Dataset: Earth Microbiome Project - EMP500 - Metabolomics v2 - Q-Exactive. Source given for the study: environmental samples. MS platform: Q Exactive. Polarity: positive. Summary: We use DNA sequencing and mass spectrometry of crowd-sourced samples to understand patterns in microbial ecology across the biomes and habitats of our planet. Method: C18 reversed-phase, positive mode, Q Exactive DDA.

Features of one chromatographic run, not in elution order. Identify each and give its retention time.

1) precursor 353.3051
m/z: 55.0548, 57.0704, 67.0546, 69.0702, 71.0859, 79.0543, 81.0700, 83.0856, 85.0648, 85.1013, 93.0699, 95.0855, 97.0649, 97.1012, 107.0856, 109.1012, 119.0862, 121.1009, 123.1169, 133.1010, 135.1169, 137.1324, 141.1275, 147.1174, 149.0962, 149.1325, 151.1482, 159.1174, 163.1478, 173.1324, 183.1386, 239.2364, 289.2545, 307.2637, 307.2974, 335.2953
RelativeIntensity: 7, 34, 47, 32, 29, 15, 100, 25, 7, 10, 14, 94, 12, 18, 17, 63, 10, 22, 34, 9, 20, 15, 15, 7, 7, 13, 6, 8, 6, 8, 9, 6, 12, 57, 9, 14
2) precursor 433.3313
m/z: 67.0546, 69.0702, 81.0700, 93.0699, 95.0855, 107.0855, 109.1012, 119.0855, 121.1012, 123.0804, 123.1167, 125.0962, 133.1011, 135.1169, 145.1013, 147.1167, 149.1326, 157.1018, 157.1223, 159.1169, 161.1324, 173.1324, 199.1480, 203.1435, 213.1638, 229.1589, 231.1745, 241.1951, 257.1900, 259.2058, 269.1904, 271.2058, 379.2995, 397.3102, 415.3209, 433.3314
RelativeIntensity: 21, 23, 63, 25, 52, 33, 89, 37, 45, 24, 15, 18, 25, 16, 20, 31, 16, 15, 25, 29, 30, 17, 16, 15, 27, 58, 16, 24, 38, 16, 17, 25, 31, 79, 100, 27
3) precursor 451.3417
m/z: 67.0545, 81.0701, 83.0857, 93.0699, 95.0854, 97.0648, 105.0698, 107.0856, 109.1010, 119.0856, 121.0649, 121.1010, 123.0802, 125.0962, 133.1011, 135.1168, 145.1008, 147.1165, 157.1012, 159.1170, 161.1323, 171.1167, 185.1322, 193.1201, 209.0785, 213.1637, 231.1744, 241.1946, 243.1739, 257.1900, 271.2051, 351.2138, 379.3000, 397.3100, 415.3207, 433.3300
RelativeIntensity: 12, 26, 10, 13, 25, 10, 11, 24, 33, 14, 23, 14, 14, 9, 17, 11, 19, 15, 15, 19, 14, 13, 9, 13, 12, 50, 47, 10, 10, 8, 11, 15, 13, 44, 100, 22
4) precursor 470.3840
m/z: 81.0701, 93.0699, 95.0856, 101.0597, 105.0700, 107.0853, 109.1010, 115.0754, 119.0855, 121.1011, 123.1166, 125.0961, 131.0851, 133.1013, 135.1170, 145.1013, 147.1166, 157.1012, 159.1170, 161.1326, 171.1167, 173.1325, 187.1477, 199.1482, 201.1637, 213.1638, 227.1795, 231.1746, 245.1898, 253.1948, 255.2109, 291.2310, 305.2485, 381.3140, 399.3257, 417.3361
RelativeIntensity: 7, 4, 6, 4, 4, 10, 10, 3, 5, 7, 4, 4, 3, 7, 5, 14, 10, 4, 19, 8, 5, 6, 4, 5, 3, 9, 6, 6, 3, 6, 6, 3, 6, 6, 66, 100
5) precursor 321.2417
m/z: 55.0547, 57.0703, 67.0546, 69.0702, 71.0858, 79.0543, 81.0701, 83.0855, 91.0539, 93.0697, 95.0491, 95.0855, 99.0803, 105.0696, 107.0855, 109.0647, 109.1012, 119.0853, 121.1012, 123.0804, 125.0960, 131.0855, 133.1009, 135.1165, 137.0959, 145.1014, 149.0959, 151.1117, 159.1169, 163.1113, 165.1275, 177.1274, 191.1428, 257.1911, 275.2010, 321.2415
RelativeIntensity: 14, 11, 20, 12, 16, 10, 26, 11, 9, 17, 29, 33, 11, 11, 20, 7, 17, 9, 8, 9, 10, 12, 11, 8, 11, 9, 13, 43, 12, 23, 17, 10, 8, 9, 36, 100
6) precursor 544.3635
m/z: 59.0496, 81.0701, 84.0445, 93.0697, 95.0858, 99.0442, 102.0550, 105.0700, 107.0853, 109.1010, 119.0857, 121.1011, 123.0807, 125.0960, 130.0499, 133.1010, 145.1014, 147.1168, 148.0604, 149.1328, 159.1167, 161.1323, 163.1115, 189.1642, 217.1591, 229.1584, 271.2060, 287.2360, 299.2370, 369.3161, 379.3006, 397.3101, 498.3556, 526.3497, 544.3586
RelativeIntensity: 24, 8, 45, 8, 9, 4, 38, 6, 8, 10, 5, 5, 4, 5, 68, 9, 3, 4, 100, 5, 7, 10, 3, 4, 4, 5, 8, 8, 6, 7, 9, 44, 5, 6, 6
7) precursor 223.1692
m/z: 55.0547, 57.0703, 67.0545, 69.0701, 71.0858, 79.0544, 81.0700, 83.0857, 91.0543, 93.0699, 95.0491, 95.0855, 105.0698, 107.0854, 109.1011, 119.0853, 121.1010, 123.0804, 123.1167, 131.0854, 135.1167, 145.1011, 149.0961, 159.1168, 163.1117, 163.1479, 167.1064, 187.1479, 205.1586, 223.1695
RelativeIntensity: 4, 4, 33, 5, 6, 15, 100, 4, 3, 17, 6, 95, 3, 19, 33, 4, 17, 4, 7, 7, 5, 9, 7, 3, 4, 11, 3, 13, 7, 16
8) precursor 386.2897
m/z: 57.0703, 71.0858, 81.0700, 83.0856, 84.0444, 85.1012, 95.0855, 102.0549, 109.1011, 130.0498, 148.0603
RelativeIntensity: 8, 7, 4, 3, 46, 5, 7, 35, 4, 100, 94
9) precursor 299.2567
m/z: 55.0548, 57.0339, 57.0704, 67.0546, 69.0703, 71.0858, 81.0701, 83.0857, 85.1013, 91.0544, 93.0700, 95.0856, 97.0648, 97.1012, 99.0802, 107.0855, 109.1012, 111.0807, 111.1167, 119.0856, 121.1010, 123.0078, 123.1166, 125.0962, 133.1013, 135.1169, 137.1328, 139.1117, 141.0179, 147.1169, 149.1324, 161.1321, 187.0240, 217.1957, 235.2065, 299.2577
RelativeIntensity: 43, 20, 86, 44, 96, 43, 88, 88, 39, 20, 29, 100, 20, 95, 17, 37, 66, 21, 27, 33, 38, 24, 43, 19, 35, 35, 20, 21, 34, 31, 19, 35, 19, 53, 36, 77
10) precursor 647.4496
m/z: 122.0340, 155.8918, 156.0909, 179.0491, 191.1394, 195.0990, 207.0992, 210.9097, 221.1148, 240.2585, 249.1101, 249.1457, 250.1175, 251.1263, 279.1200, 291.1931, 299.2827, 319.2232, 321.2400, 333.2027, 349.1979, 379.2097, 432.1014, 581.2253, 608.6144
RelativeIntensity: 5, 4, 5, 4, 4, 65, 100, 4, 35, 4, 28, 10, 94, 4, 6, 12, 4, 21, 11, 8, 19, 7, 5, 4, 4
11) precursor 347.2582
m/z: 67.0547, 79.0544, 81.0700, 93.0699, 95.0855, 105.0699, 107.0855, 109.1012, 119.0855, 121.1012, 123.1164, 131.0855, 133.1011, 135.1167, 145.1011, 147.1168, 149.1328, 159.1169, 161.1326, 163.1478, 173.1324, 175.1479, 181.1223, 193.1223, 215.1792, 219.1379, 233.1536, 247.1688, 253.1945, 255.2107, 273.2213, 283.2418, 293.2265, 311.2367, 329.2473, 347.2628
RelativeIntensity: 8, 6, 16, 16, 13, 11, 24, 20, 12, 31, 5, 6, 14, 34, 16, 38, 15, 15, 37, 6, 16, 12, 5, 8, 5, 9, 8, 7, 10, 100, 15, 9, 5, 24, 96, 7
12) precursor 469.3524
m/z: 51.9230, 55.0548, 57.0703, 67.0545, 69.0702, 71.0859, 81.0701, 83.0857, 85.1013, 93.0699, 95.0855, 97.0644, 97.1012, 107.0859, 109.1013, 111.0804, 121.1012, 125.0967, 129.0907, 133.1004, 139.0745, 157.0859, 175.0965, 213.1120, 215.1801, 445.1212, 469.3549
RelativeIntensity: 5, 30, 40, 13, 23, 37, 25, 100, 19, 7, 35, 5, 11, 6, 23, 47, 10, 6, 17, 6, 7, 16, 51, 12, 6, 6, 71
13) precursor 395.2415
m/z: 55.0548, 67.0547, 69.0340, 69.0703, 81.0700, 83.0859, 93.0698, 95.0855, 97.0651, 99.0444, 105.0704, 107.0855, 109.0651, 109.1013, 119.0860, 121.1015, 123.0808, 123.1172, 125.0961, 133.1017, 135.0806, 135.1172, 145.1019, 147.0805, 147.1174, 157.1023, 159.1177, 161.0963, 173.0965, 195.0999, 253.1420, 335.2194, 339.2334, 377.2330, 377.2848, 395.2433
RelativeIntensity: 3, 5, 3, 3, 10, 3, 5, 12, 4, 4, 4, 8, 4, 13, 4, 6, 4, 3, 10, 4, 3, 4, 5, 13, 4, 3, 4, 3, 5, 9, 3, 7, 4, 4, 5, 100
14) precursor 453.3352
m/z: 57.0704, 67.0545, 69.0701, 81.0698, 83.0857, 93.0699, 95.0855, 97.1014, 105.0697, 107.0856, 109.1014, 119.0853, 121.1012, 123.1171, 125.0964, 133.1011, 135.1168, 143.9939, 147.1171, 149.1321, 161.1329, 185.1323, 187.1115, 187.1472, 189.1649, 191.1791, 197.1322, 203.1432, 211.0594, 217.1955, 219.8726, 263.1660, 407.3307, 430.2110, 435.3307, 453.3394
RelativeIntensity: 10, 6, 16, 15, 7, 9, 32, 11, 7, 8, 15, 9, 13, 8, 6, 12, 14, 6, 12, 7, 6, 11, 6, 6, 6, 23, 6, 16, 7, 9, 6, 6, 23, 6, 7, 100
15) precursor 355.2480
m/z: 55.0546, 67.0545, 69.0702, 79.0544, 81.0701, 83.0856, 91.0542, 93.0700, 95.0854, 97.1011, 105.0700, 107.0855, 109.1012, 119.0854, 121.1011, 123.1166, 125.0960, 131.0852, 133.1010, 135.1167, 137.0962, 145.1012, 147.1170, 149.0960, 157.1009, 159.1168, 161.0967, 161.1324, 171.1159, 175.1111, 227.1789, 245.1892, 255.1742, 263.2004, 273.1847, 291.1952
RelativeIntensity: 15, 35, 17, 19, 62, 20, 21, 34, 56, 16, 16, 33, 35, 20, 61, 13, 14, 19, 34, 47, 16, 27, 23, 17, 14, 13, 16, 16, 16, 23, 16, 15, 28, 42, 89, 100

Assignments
1 (353.3051): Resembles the [M+H]+ spectrum of FA 18:1 (m/z 283.2632); the precursor differs by +C4H6O. That gives C22H40O3 ([M+H]+). The link is tentative. RT 8.7 min.
Annotated peaks: 55.0548 C4H7+; 57.0704 C4H9+; 67.0546 C5H7+; 69.0702 C5H9+; 71.0859 C5H11+; 79.0543 C6H7+; 81.0700 C6H9+; 83.0856 C6H11+; 85.0648 C5H9O+; 85.1013 C6H13+; 93.0699 C7H9+; 95.0855 C7H11+; 97.0649 C6H9O+; 97.1012 C7H13+; 107.0856 C8H11+; 109.1012 C8H13+; 119.0862 C9H11+; 123.1169 C9H15+; 133.1010 C10H13+; 135.1169 C10H15+; 137.1324 C10H17+; 141.1275 C9H17O+; 147.1174 C11H15+; 149.0962 C10H13O+; 149.1325 C11H17+; 151.1482 C11H19+; 163.1478 C12H19+ loss of C10H22O3; 183.1386 C11H19O2+ loss of C11H22O; 335.2953 C22H39O2+ loss of H2O
2 (433.3313): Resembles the [M+H]+ spectrum of a known compound (CC(CCC(=O)O)C1CCC2C3CC(=O)C4CC(O)CCC4(C)C3CCC12C, m/z 391.2843); the precursor differs by +C3H6. That gives C27H44O4 ([M+H]+). The link is tentative. RT 5.5 min.
Annotated peaks: 69.0702 C5H9+; 81.0700 C6H9+; 93.0699 C7H9+; 95.0855 C7H11+; 107.0855 C8H11+; 109.1012 C8H13+; 119.0855 C9H11+; 123.0804 C8H11O+; 123.1167 C9H15+; 125.0962 C8H13O+; 133.1011 C10H13+; 135.1169 C10H15+; 145.1013 C11H13+; 147.1167 C11H15+; 149.1326 C11H17+; 157.1018 C12H13+; 159.1169 C12H15+; 161.1324 C12H17+; 173.1324 C13H17+; 199.1480 C15H19+; 213.1638 C16H21+; 229.1589 C16H21O+; 231.1745 C16H23O+; 241.1951 C18H25+ loss of C9H20O4; 257.1900 C18H25O+ loss of C9H20O3; 259.2058 C18H27O+ loss of C9H18O3; 271.2058 C19H27O+ loss of C8H18O3; 379.2995 C27H39O+ loss of 3 H2O; 397.3102 C27H41O2+ loss of 2 H2O; 415.3209 C27H43O3+ loss of H2O; 433.3314 precursor
3 (451.3417): Ion formula C27H47O5+; adduct and structure open. Likely class: Steroids and steroid derivatives. Confidence 0.99. RT 4.8 min.
Annotated peaks: 67.0545 C5H7+; 81.0701 C6H9+; 83.0857 C6H11+; 93.0699 C7H9+; 95.0854 C7H11+; 97.0648 C6H9O+; 105.0698 C8H9+; 107.0856 C8H11+; 109.1010 C8H13+; 119.0856 C9H11+; 121.0649 C8H9O+; 123.0802 C8H11O+; 125.0962 C8H13O+; 133.1011 C10H13+; 135.1168 C10H15+; 145.1008 C11H13+; 147.1165 C11H15+; 157.1012 C12H13+; 159.1170 C12H15+; 161.1323 C12H17+; 171.1167 C13H15+; 185.1322 C14H17+; 213.1637 C16H21+; 231.1744 C16H23O+; 241.1946 C18H25+; 243.1739 C17H23O+; 379.3000 C27H39O+ loss of H8O4; 397.3100 C27H41O2+ loss of 3 H2O; 415.3207 C27H43O3+ loss of 2 H2O; 433.3300 C27H45O4+ loss of H2O
4 (470.3840): [M+NH4]+ of C27H48O5: Latimerol, CC(CCCC(CO)CO)C1CCC2C3C(O)CC4CC(O)CCC4(C)C3CC(O)C12C, or an isomer much like it. Likely class: Steroids and steroid derivatives. Confidence 0.91. RT 5.0 min.
Chance of each structure for C27H48O5 [M+NH4]+: Latimerol, CC(CCCC(CO)CO)C1CCC2C3C(O)CC4CC(O)CCC4(C)C3CC(O)C12C: 14%; other: 86%
Annotated peaks: 81.0701 C6H9+; 93.0699 C7H9+; 95.0856 C7H11+; 105.0700 C8H9+; 107.0853 C8H11+; 109.1010 C8H13+; 119.0855 C9H11+; 125.0961 C8H13O+; 133.1013 C10H13+; 135.1170 C10H15+; 145.1013 C11H13+; 147.1166 C11H15+; 157.1012 C12H13+; 159.1170 C12H15+; 161.1326 C12H17+; 171.1167 C13H15+; 173.1325 C13H17+; 199.1482 C15H19+; 213.1638 C16H21+; 227.1795 C17H23+; 231.1746 C16H23O+; 253.1948 C19H25+; 255.2109 C19H27+; 381.3140 C27H41O+ loss of H11NO4; 399.3257 C27H43O2+ loss of H9NO3; 417.3361 C27H45O3+ loss of 2 H2O + NH3
5 (321.2417): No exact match. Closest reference: FA 18:3;O2 ([M+H-H2O]+ 293.2111), shifted by +28.0313 (+C2H4). Ion formula C20H33O3+. Reads as C2H4 more (chain two carbons longer, or two methyls). The formula is firmer than the structure. RT 8.0 min.
Annotated peaks: 55.0547 C4H7+; 67.0546 C5H7+; 69.0702 C5H9+; 71.0858 C5H11+; 79.0543 C6H7+; 81.0701 C6H9+; 83.0855 C6H11+; 91.0539 C7H7+; 93.0697 C7H9+; 95.0491 C6H7O+; 95.0855 C7H11+; 99.0803 C6H11O+; 105.0696 C8H9+; 107.0855 C8H11+; 109.0647 C7H9O+; 109.1012 C8H13+; 119.0853 C9H11+; 123.0804 C8H11O+ loss of C12H22O2; 125.0960 C8H13O+ loss of C12H20O2; 131.0855 C10H11+ loss of C10H22O3; 133.1009 C10H13+ loss of C10H20O3; 135.1165 C10H15+ loss of C10H18O3; 137.0959 C9H13O+ loss of C11H20O2; 145.1014 C11H13+ loss of C9H20O3; 149.0959 C10H13O+ loss of C10H20O2; 151.1117 C10H15O+ loss of C10H18O2; 159.1169 C12H15+ loss of C8H18O3; 163.1113 C11H15O+ loss of C9H18O2; 165.1275 C11H17O+ loss of C9H16O2; 177.1274 C12H17O+ loss of C8H16O2; 191.1428 C13H19O+ loss of C7H14O2; 275.2010 C18H27O2+ loss of C2H6O; 321.2415 precursor
6 (544.3635): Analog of FA 20:1 amide of glutamic acid; mass difference +104.0262, +C7H4O. That gives C32H49NO6 ([M+H]+). The link is tentative. RT 5.7 min.
Annotated peaks: 81.0701 C6H9+; 84.0445 C4H6NO+; 93.0697 C7H9+; 95.0858 C7H11+; 102.0550 C4H8NO2+; 107.0853 C8H11+; 109.1010 C8H13+; 130.0499 C5H8NO3+; 148.0604 C5H10NO4+; 149.1328 C11H17+; 379.3006 C27H39O+ loss of C5H11NO5; 397.3101 C27H41O2+ loss of C5H9NO4; 544.3586 precursor
7 (223.1692): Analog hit: FA 20:2;O | [M+H-H2O]+ | delta -84.0939 | -C6H12. Ion formula C14H23O2+. Treat the relationship as a lead only. RT 6.3 min.
Annotated peaks: 55.0547 C4H7+ loss of C10H16O2; 57.0703 C4H9+ loss of C10H14O2; 67.0545 C5H7+ loss of C9H16O2; 69.0701 C5H9+ loss of C9H14O2; 71.0858 C5H11+ loss of C9H12O2; 79.0544 C6H7+ loss of C8H16O2; 81.0700 C6H9+ loss of C8H14O2; 83.0857 C6H11+ loss of C8H12O2; 91.0543 C7H7+ loss of C7H16O2; 93.0699 C7H9+ loss of C7H14O2; 95.0491 C6H7O+ loss of C8H16O; 95.0855 C7H11+ loss of C7H12O2; 105.0698 C8H9+ loss of C6H14O2; 107.0854 C8H11+ loss of C6H12O2; 109.1011 C8H13+ loss of C6H10O2; 119.0853 C9H11+ loss of C5H12O2; 123.0804 C8H11O+ loss of C6H12O; 123.1167 C9H15+ loss of C5H8O2; 135.1167 C10H15+ loss of C4H8O2; 145.1011 C11H13+ loss of C3H10O2; 149.0961 C10H13O+ loss of C4H10O; 159.1168 C12H15+ loss of C2H8O2; 163.1479 C12H19+ loss of C2H4O2; 187.1479 C14H19+ loss of 2 H2O; 205.1586 C14H21O+ loss of H2O; 223.1695 precursor
8 (386.2897): [M+H]+ of C21H39NO5; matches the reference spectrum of CCCCCCCCCCCCCCCC(=O)NC(CCC(=O)O)C(=O)O. Chain, branch and double-bond positions are not determined. RT 7.0 min.
Annotated peaks: 81.0700 C6H9+; 83.0856 C6H11+; 84.0444 C4H6NO+; 85.1012 C6H13+; 95.0855 C7H11+; 102.0549 C4H8NO2+; 109.1011 C8H13+; 130.0498 C5H8NO3+; 148.0603 C5H10NO4+
9 (299.2567): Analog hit: FA 18:1 | [M+H]+ | delta +15.9949 | +O. That gives C18H34O3 ([M+H]+). Suggests an extra oxygen (hydroxylated or oxidized form). The formula is firmer than the structure. RT 5.9 min.
Annotated peaks: 55.0548 C4H7+; 57.0339 C3H5O+; 57.0704 C4H9+; 67.0546 C5H7+; 69.0703 C5H9+; 71.0858 C5H11+; 81.0701 C6H9+; 83.0857 C6H11+; 85.1013 C6H13+; 91.0544 C7H7+; 93.0700 C7H9+; 95.0856 C7H11+; 97.0648 C6H9O+; 97.1012 C7H13+; 99.0802 C6H11O+; 107.0855 C8H11+ loss of C10H24O3; 109.1012 C8H13+ loss of C10H22O3; 111.0807 C7H11O+ loss of C11H24O2; 111.1167 C8H15+ loss of C10H20O3; 119.0856 C9H11+ loss of C9H24O3; 123.1166 C9H15+ loss of C9H20O3; 125.0962 C8H13O+ loss of C10H22O2; 133.1013 C10H13+ loss of C8H22O3; 135.1169 C10H15+ loss of C8H20O3; 137.1328 C10H17+ loss of C8H18O3; 139.1117 C9H15O+ loss of C9H20O2; 149.1324 C11H17+ loss of C7H18O3; 235.2065 C16H27O+ loss of C2H8O2; 299.2577 precursor
10 (647.4496): Ion C36H64NaO8+, likely [M+Na]+ of C36H64O8; structure open. Likely class: Fatty Acyls. Confidence 0.91. RT 8.2 min.
Annotated peaks: 195.0990 C9H16NaO3+; 207.0992 C10H16NaO3+; 221.1148 C11H18NaO3+; 249.1101 C12H18NaO4+; 249.1457 C13H22NaO3+; 251.1263 C12H20NaO4+; 279.1200 C13H20NaO5+; 291.1931 C16H28NaO3+; 319.2232 C18H32NaO3+; 321.2400 C18H34NaO3+; 333.2027 C18H30NaO4+; 349.1979 C18H30NaO5+; 379.2097 C19H32NaO6+
11 (347.2582): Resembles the [M+H-H2O]+ spectrum of Deoxycholic acid (CC(CCC(=O)O)C1CCC2C3CCC4CC(O)CCC4(C)C3CC(O)C12C, m/z 375.2894); the precursor differs by -C2H4. That gives C22H35O3+. The formula is firmer than the structure. RT 5.2 min.
Annotated peaks: 67.0547 C5H7+; 79.0544 C6H7+; 81.0700 C6H9+; 93.0699 C7H9+; 95.0855 C7H11+; 105.0699 C8H9+; 107.0855 C8H11+; 109.1012 C8H13+; 119.0855 C9H11+; 123.1164 C9H15+; 131.0855 C10H11+; 133.1011 C10H13+; 135.1167 C10H15+; 145.1011 C11H13+; 147.1168 C11H15+; 149.1328 C11H17+ loss of C11H18O3; 159.1169 C12H15+ loss of C10H20O3; 161.1326 C12H17+ loss of C10H18O3; 163.1478 C12H19+ loss of C10H16O3; 173.1324 C13H17+ loss of C9H18O3; 175.1479 C13H19+ loss of C9H16O3; 181.1223 C11H17O2+ loss of C11H18O; 193.1223 C12H17O2+ loss of C10H18O; 215.1792 C16H23+ loss of C6H12O3; 233.1536 C15H21O2+ loss of C7H14O; 247.1688 C16H23O2+ loss of C6H12O; 283.2418 C21H31+ loss of CH2O2 + H2O; 293.2265 C22H29+ loss of 3 H2O; 311.2367 C22H31O+ loss of 2 H2O; 329.2473 C22H33O2+ loss of H2O
12 (469.3524): Ion formula probably C27H49O6+. Confidence 0.88. RT 8.2 min.
Annotated peaks: 55.0548 C4H7+; 57.0703 C4H9+; 67.0545 C5H7+; 69.0702 C5H9+; 71.0859 C5H11+; 81.0701 C6H9+; 83.0857 C6H11+; 85.1013 C6H13+; 93.0699 C7H9+; 95.0855 C7H11+; 97.0644 C6H9O+; 97.1012 C7H13+; 107.0859 C8H11+; 109.1013 C8H13+; 111.0804 C7H11O+; 125.0967 C8H13O+; 129.0907 C7H13O2+; 133.1004 C10H13+; 139.0745 C8H11O2+; 157.0859 C8H13O3+; 175.0965 C8H15O4+; 213.1120 C11H17O4+; 215.1801 C16H23+; 469.3549 precursor
13 (395.2415): Formula C22H34O6 ([M+H]+), rings plus double bonds: 6. No structure assigned. RT 5.2 min.
Annotated peaks: 55.0548 C4H7+; 67.0547 C5H7+; 69.0340 C4H5O+; 69.0703 C5H9+; 81.0700 C6H9+; 83.0859 C6H11+; 93.0698 C7H9+; 95.0855 C7H11+; 97.0651 C6H9O+; 99.0444 C5H7O2+; 105.0704 C8H9+; 107.0855 C8H11+; 109.0651 C7H9O+; 109.1013 C8H13+; 119.0860 C9H11+; 123.0808 C8H11O+; 123.1172 C9H15+; 125.0961 C8H13O+; 133.1017 C10H13+; 135.0806 C9H11O+; 135.1172 C10H15+; 145.1019 C11H13+; 147.0805 C10H11O+; 147.1174 C11H15+; 159.1177 C12H15+; 161.0963 C11H13O+; 173.0965 C12H13O+; 377.2330 C22H33O5+ loss of H2O; 395.2433 precursor
14 (453.3352): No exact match. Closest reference: Ursolic acid, CC1CCC2(C(=O)O)CCC3(C)C(=CCC4C5(C)CCC(O)C(C)(C)C5CCC43C)C2C1C ([M+H]+ 457.3676), shifted by -4.0313 (-H4). Formula C30H44O3, [M+H]+. The formula is firmer than the structure. RT 8.3 min.
Annotated peaks: 57.0704 C4H9+; 67.0545 C5H7+; 69.0701 C5H9+; 81.0698 C6H9+; 83.0857 C6H11+; 93.0699 C7H9+; 95.0855 C7H11+; 97.1014 C7H13+; 105.0697 C8H9+; 107.0856 C8H11+; 109.1014 C8H13+; 119.0853 C9H11+; 123.1171 C9H15+; 133.1011 C10H13+; 135.1168 C10H15+; 147.1171 C11H15+; 149.1321 C11H17+; 161.1329 C12H17+; 185.1323 C14H17+; 187.1472 C14H19+; 191.1791 C14H23+; 197.1322 C15H17+; 203.1432 C14H19O+; 217.1955 C16H25+; 407.3307 C29H43O+ loss of CH2O2; 453.3394 precursor
15 (355.2480): Level 3: related to MG 18:3, with +O -CH2 (+1.9793 Da). Ion C20H35O5+, neutral C20H34O5. The formula is firmer than the structure. RT 6.2 min.
Annotated peaks: 55.0546 C4H7+; 67.0545 C5H7+; 69.0702 C5H9+; 79.0544 C6H7+; 81.0701 C6H9+; 83.0856 C6H11+; 91.0542 C7H7+; 93.0700 C7H9+; 95.0854 C7H11+; 97.1011 C7H13+; 105.0700 C8H9+; 107.0855 C8H11+; 109.1012 C8H13+; 119.0854 C9H11+; 123.1166 C9H15+; 125.0960 C8H13O+; 131.0852 C10H11+; 133.1010 C10H13+; 135.1167 C10H15+; 137.0962 C9H13O+; 145.1012 C11H13+; 147.1170 C11H15+; 149.0960 C10H13O+; 159.1168 C12H15+ loss of C8H20O5; 161.0967 C11H13O+ loss of C9H22O4; 161.1324 C12H17+ loss of C8H18O5; 175.1111 C12H15O+ loss of C8H20O4; 245.1892 C17H25O+ loss of C3H10O4; 263.2004 C17H27O2+ loss of C3H8O3
